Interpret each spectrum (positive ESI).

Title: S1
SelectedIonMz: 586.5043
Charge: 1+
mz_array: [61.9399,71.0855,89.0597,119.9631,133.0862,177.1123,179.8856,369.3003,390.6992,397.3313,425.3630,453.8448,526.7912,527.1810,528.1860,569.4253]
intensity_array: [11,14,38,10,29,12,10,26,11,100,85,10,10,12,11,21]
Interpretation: Ion formula probably C34H68NO6+. It comes off at 14.3 min. Collision energy 23.
Fragment ions: 71.0855 = C5H11+; 369.3003 = C22H41O4+; 397.3313 = C24H45O4+; 425.3630 = C26H49O4+

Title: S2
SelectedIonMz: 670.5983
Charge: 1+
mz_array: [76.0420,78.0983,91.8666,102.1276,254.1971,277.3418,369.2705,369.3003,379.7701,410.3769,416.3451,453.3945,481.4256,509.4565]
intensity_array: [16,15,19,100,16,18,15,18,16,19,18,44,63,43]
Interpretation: Ion formula C40H80NO6+; adduct and structure open. Likely class: Glycerolipids. Estimated probability 0.99. It comes off at 14.5 min. Collision energy 23.
Fragment ions: 369.3003 = C22H41O4+; 453.3945 = C28H53O4+; 481.4256 = C30H57O4+; 509.4565 = C32H61O4+

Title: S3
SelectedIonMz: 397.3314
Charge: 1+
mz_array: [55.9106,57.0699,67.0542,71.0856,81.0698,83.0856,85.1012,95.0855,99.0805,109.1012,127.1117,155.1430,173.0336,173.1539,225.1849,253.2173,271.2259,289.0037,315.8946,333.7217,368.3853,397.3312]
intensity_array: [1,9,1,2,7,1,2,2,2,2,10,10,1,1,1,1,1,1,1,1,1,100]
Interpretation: Ion formula C24H45O4+; adduct and structure open. Likely class: Fatty Acyls. Possibly formed in the source. Estimated probability 0.99. Co-elutes with S1, which gives this ion as a fragment: possibly formed in the source. It comes off at 14.4 min. Collision energy 23.
Fragment ions: 57.0699 = C4H9+; 67.0542 = C5H7+; 71.0856 = C5H11+; 81.0698 = C6H9+; 83.0856 = C6H11+; 85.1012 = C6H13+; 95.0855 = C7H11+; 99.0805 = C6H11O+; 109.1012 = C8H13+; 127.1117 = C8H15O+; 155.1430 = C10H19O+; 173.1539 = C10H21O2+; 225.1849 = C14H25O2+; 271.2259 = C16H31O3+; 397.3312 = C24H45O4+ (precursor)

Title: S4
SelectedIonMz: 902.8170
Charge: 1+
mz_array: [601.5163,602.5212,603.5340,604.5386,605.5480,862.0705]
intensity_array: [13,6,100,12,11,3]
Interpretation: triacylglycerol; TG 54:3; C57H104O6; [M+NH4]+. Sum composition; the individual chains are not resolved. It comes off at 14.5 min. Collision energy 23.
Fragment ions: 603.5340 = C39H71O4+

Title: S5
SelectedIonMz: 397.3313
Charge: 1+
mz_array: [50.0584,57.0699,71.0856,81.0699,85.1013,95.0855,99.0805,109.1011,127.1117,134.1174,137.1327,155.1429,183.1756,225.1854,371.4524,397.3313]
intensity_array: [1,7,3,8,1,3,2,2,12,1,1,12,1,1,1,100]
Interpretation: Ion formula C24H45O4+; adduct and structure open. Estimated probability 0.99. It comes off at 14.6 min. Collision energy 23.
Fragment ions: 57.0699 = C4H9+; 71.0856 = C5H11+; 81.0699 = C6H9+; 85.1013 = C6H13+; 95.0855 = C7H11+; 99.0805 = C6H11O+; 109.1011 = C8H13+; 127.1117 = C8H15O+; 137.1327 = C10H17+; 155.1429 = C10H19O+; 225.1854 = C14H25O2+; 397.3313 = C24H45O4+ (precursor)

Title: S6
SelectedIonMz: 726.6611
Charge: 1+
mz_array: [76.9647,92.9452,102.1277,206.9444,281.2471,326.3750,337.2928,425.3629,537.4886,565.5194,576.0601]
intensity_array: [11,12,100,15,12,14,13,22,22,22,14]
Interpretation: Ion formula C44H88NO6+; adduct and structure open. Likely class: Glycerolipids. Estimated probability 0.99. It comes off at 14.6 min. Collision energy 23.
Fragment ions: 281.2471 = C18H33O2+; 425.3629 = C26H49O4+; 537.4886 = C34H65O4+; 565.5194 = C36H69O4+

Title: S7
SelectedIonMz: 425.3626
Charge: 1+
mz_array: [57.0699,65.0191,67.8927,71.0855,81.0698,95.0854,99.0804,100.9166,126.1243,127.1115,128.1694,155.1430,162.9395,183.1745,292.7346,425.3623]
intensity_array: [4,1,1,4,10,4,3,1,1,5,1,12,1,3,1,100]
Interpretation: Ion formula C26H49O4+; adduct and structure open. Possibly formed in the source. Estimated probability 1.00. It comes off at 14.5 min. Collision energy 23.
Fragment ions: 57.0699 = C4H9+; 71.0855 = C5H11+; 81.0698 = C6H9+; 95.0854 = C7H11+; 99.0804 = C6H11O+; 127.1115 = C8H15O+; 155.1430 = C10H19O+; 183.1745 = C12H23O+; 425.3623 = C26H49O4+ (precursor)

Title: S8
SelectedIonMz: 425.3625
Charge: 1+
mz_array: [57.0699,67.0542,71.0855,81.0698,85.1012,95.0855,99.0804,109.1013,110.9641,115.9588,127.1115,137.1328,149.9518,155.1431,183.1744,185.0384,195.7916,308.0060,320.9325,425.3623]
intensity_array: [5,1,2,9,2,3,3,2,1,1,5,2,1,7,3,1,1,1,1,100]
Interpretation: Ion formula C26H49O4+; adduct and structure open. Possibly formed in the source. Estimated probability 1.00. It comes off at 14.3 min. Collision energy 23.
Fragment ions: 57.0699 = C4H9+; 67.0542 = C5H7+; 71.0855 = C5H11+; 81.0698 = C6H9+; 85.1012 = C6H13+; 95.0855 = C7H11+; 99.0804 = C6H11O+; 109.1013 = C8H13+; 127.1115 = C8H15O+; 137.1328 = C10H17+; 155.1431 = C10H19O+; 183.1744 = C12H23O+; 425.3623 = C26H49O4+ (precursor)

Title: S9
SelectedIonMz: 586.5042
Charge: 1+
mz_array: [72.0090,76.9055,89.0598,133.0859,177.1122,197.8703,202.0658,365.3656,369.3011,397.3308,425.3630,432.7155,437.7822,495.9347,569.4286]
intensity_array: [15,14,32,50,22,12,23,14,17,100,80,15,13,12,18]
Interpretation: Ion formula probably C34H68NO6+. It comes off at 14.5 min. Collision energy 23.
Fragment ions: 397.3308 = C24H45O4+; 425.3630 = C26H49O4+

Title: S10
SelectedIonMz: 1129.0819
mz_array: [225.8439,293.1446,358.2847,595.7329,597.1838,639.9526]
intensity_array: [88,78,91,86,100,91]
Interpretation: Unknown. It comes off at 14.6 min. Collision energy 23.

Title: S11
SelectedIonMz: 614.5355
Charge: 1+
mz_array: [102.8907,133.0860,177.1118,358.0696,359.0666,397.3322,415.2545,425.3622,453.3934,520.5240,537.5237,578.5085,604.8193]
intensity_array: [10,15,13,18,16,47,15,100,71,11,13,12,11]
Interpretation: C36H72NO6+; most likely C36H68O6 as [M+NH4]+. No structure assigned. Estimated probability 0.95. It comes off at 14.6 min. Collision energy 23.
Fragment ions: 397.3322 = C24H45O4+; 425.3622 = C26H49O4+; 453.3934 = C28H53O4+; 537.5237 = C35H69O3+

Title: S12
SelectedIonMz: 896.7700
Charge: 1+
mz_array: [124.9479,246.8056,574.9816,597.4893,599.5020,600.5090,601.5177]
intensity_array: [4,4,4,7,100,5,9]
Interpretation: Level 3: TG 54:6 | C57H98O6 | [M+NH4]+. Sum composition; the individual chains are not resolved. It comes off at 14.6 min. Collision energy 23.
Fragment ions: 599.5020 = C39H67O4+; 601.5177 = C39H69O4+

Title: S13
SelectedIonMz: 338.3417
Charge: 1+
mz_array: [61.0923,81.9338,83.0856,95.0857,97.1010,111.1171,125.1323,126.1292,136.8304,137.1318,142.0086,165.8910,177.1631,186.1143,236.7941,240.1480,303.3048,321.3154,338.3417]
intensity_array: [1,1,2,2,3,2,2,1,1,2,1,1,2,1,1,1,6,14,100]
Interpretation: Ion formula C22H44NO+; adduct and structure open. Estimated probability 1.00. It comes off at 14.4 min. Collision energy 23.
Fragment ions: 83.0856 = C6H11+; 95.0857 = C7H11+; 97.1010 = C7H13+; 111.1171 = C8H15+; 125.1323 = C9H17+; 137.1318 = C10H17+; 177.1631 = C13H21+; 303.3048 = C22H39+; 321.3154 = C22H41O+; 338.3417 = C22H44NO+ (precursor)

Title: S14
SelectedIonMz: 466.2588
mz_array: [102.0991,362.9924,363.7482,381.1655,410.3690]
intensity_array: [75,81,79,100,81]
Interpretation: No annotation. It comes off at 14.6 min. Collision energy 23.

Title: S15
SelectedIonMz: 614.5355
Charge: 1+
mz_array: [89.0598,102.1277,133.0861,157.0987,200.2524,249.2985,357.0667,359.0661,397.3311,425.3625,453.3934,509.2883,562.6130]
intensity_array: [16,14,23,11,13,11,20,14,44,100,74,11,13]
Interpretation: C36H72NO6+; most likely C36H68O6 as [M+NH4]+. No structure assigned. Likely class: Glycerolipids. Estimated probability 0.96. It comes off at 14.4 min. Collision energy 23.
Fragment ions: 397.3311 = C24H45O4+; 425.3625 = C26H49O4+; 453.3934 = C28H53O4+

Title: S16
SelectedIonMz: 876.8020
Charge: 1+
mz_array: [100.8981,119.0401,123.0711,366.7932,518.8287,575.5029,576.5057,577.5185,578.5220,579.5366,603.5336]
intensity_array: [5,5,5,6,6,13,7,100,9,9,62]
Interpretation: [M+NH4]+ of TG 52:2, C55H102O6 (rule-based lipid annotation). Only the total of carbons and double bonds is known. It comes off at 14.5 min. Collision energy 23.
Fragment ions: 575.5029 = C37H67O4+; 577.5185 = C37H69O4+; 603.5336 = C39H71O4+

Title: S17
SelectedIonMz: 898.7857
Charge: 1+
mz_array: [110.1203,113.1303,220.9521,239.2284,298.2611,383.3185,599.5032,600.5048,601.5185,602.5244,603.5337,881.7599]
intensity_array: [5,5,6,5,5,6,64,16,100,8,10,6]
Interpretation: triacylglycerol; TG 54:5; C57H100O6; [M+NH4]+. It comes off at 14.4 min. Collision energy 23.
Fragment ions: 599.5032 = C39H67O4+; 601.5185 = C39H69O4+; 603.5337 = C39H71O4+; 881.7599 = C57H101O6+

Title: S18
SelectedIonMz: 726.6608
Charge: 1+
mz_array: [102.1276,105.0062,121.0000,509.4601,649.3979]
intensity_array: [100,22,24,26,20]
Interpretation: Ion formula C44H88NO6+; adduct and structure open. Estimated probability 0.92. It comes off at 14.4 min. Collision energy 23.

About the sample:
Source: Homo sapiens
Acquired on: Thermo Orbitrap Exploris 240
Material: cultured fibroblast cells
Strain: HFF-hTERT fibroblasts
Treatment: HCMV infection (TB40/E-GFP)
Time: 72 hours post infection
Dataset: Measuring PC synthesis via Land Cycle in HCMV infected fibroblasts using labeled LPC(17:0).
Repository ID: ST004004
